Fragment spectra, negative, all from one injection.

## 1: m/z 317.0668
    59.0137;4 C2H3O2-
    83.0138;6 C4H3O2-
    97.0296;10 C5H5O2-
    109.0295;16 C6H5O2-
    121.0294;5 C7H5O2- (loss of C9H8O5)
    123.0452;12 C7H7O2- (loss of C9H6O5)
    125.0242;9 C6H5O3- (loss of C10H8O4)
    129.0558;14
    149.0246;21 C8H5O3- (loss of C8H8O4)
    151.0399;6 C8H7O3- (loss of C8H6O4)
    153.0191;10 C7H5O4- (loss of C9H8O3)
    165.0193;12 C8H5O4- (loss of C8H8O3)
    166.0271;4 C8H6O4-•
    167.0347;4 C8H7O4- (loss of C8H6O3)
    203.0710;10 C12H11O3- (loss of C4H2O4)
    205.0513;11 C11H9O4- (loss of C5H4O3)
    229.0505;6 C13H9O4- (loss of C3H4O3)
    245.0815;5 C14H13O4- (loss of C2O3)
    247.0610;14 C13H11O5- (loss of C3H2O2)
    273.0410;5 C14H9O6- (loss of C2H4O)
    299.1038;6
    317.0666;100 C16H13O7- (precursor)
Composition C16H13O7-; not identified further. Class: Flavonoids. CE 27.5.

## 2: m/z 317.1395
    87.0451;38 C4H7O2-
    113.0608;6 C6H9O2-
    139.0403;5 C7H7O3- (loss of C11H14O2)
    159.0814;4 C11H11O- (loss of C7H10O4)
    213.0556;7 C13H9O3- (loss of C5H12O2)
    217.0865;8 C13H13O3- (loss of C5H8O2)
    227.0715;10 C14H11O3- (loss of C4H10O2)
    228.0777;8
    229.0879;5 C14H13O3- (loss of C4H8O2)
    231.0662;8 C13H11O4- (loss of C5H10O)
    246.0897;81 C14H14O4-•
    289.1448;9 C17H21O4- (loss of CO)
    299.1308;4
    317.1396;100 C18H21O5- (precursor)
Ion C18H21O5-, likely [M-H]- of C18H22O5; structure open. CE 27.5.

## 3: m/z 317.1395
    257.0822;5 C15H13O4- (loss of C3H8O)
    257.1187;9 C16H17O3- (loss of C2H4O2)
    258.1262;54 C16H18O3-•
    273.1497;100 C17H21O3- (loss of CO2)
    317.1391;27 C18H21O5- (precursor)
Ion C18H21O5-, likely [M-H]- of C18H22O5; structure open. CE 27.5.
Candidates for C18H22O5 [M-H]-, with the chance of each: COc1c2c(c(C3(CC(=O)O)CC3)c3c1OC(C)C3)OC(C)C2 0.15 | COc1c2c(c(C3(C(=O)O)CCCCC3)c3c1OCC3)OCC2 0.04 | none of these 0.81

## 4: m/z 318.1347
    71.0137;16 C3H3O2-
    87.0086;7 C3H3O3-
    114.0924;100 C6H12NO-
    115.0034;5 C4H3O4-
    318.1346;47 C17H20NO5- (precursor)
Ion C17H20NO5-, likely [M-H]- of C17H21NO5; structure open. CE 27.5.

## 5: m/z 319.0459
    57.0345;5 C3H5O-
    125.0244;57 C6H5O3- (loss of C9H6O5)
    137.0243;5 C7H5O3- (loss of C8H6O5)
    139.0398;4
    151.0036;15
    152.0116;4
    153.0197;9 C7H5O4- (loss of C8H6O4)
    165.0195;10 C8H5O4- (loss of C7H6O4)
    167.0351;8 C8H7O4- (loss of C7H4O4)
    175.0036;26
    178.9987;12
    191.0352;15 C10H7O4- (loss of C5H4O4)
    193.0142;100 C9H5O5- (loss of C6H6O3)
    215.0348;8 C12H7O4- (loss of C3H4O4)
    257.0455;6 C14H9O5- (loss of CH2O3)
    301.0350;12 C15H9O7- (loss of H2O)
Composition C15H11O8-; not identified further. CE 27.5.

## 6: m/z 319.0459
    57.0345;4 C3H5O-
    125.0244;52 C6H5O3- (loss of C9H6O5)
    137.0244;6 C7H5O3- (loss of C8H6O5)
    139.0403;4
    151.0036;13
    152.0114;3
    153.0192;9 C7H5O4- (loss of C8H6O4)
    165.0191;10 C8H5O4- (loss of C7H6O4)
    167.0349;9 C8H7O4- (loss of C7H4O4)
    175.0036;23
    178.9986;11
    191.0350;16 C10H7O4- (loss of C5H4O4)
    193.0142;100 C9H5O5- (loss of C6H6O3)
    201.1131;4
    215.0349;8 C12H7O4- (loss of C3H4O4)
    257.0450;7 C14H9O5- (loss of CH2O3)
    301.0353;13 C15H9O7- (loss of H2O)
    319.0458;3 C15H11O8- (precursor)
Composition C15H11O8-; not identified further. CE 27.5.

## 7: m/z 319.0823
    109.0294;21 C6H5O2-
    111.0452;53 C6H7O2-
    123.0087;4
    124.0167;7
    125.0243;35 C6H5O3- (loss of C10H10O4)
    137.0244;7 C7H5O3- (loss of C9H10O4)
    139.0402;100 C7H7O3- (loss of C9H8O4)
    164.0117;29
    167.0351;14 C8H7O4- (loss of C8H8O3)
    179.0350;47 C9H7O4- (loss of C7H8O3)
    319.0823;55 C16H15O7- (precursor)
Composition C16H15O7-; not identified further. CE 27.5.

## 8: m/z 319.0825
    57.0346;6 C3H5O-
    109.0296;7 C6H5O2-
    121.0293;5 C7H5O2- (loss of C9H10O5)
    125.0245;100 C6H5O3- (loss of C10H10O4)
    137.0243;4 C7H5O3- (loss of C9H10O4)
    139.0399;4
    161.0244;25 C9H5O3- (loss of C7H10O4)
    164.0115;21
    165.0195;38 C8H5O4- (loss of C8H10O3)
    187.0404;8 C11H7O3- (loss of C5H8O4)
    197.0455;12 C9H9O5- (loss of C7H6O2)
    203.0346;4 C11H7O4- (loss of C5H8O3)
    214.0271;5
    215.0349;10 C12H7O4- (loss of C4H8O3)
    241.0507;13 C14H9O4- (loss of C2H6O3)
    243.0291;7 C13H7O5- (loss of C3H8O2)
    256.0744;8
    260.0331;4
    271.0980;9
    275.0569;11 C14H11O6- (loss of C2H4O)
    287.0559;8 C15H11O6- (loss of CH4O)
    319.0822;9 C16H15O7- (precursor)
Composition C16H15O7-; not identified further. CE 27.5.

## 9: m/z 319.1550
    139.0399;6 C7H7O3- (loss of C11H16O2)
    167.0350;47 C8H7O4- (loss of C10H16O)
    221.1184;83 C13H17O3- (loss of C5H6O2)
    319.1553;100 C18H23O5- (precursor)
Ion C18H23O5-, likely [M-H]- of C18H24O5; structure open. CE 27.5.

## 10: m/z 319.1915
    57.0344;2 C3H5O-
    85.0293;16 C4H5O2-
    97.0656;4 C6H9O-
    107.0502;1 C7H7O-
    125.0242;2 C6H5O3- (loss of C13H22O)
    125.0603;3 C7H9O2- (loss of C12H18O2)
    139.0406;3 C7H7O3- (loss of C12H20O)
    193.0139;1
    213.1273;1
    231.1384;1 C15H19O2- (loss of C4H8O2)
    233.1549;2 C15H21O2- (loss of C4H6O2)
    245.1538;1
    247.1695;1
    257.1572;1
    267.1394;8 C18H19O2- (loss of CH8O2)
    283.1706;10 C19H23O2- (loss of 2 H2O)
    285.1510;7
    301.1812;34 C19H25O3- (loss of H2O)
    319.1915;100 C19H27O4- (precursor)
Composition C19H27O4-; not identified further. Class: Steroids and steroid derivatives. CE 27.5.

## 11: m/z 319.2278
    53.9869;2
    59.0137;5 C2H3O2-
    98.1306;3
    301.2169;6 C20H29O2- (loss of H2O)
    319.2279;100 C20H31O3- (precursor)
Composition C20H31O3-; not identified further. CE 27.5.

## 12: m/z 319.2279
    57.0346;7 C3H5O-
    59.0138;7 C2H3O2-
    113.0972;37 C7H13O-
    139.1130;9 C9H15O- (loss of C11H16O2)
    165.1285;1
    193.1234;1
    221.1548;4 C14H21O2- (loss of C6H10O)
    247.2082;1
    275.2389;2 C19H31O- (loss of CO2)
    319.2281;100 C20H31O3- (precursor)
Composition C20H31O3-; not identified further. Class: Fatty Acyls. CE 27.5.

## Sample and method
Source given for the study: Taxus wallichiana var. chinensis
Mass spectrometer: Q Exactive
Data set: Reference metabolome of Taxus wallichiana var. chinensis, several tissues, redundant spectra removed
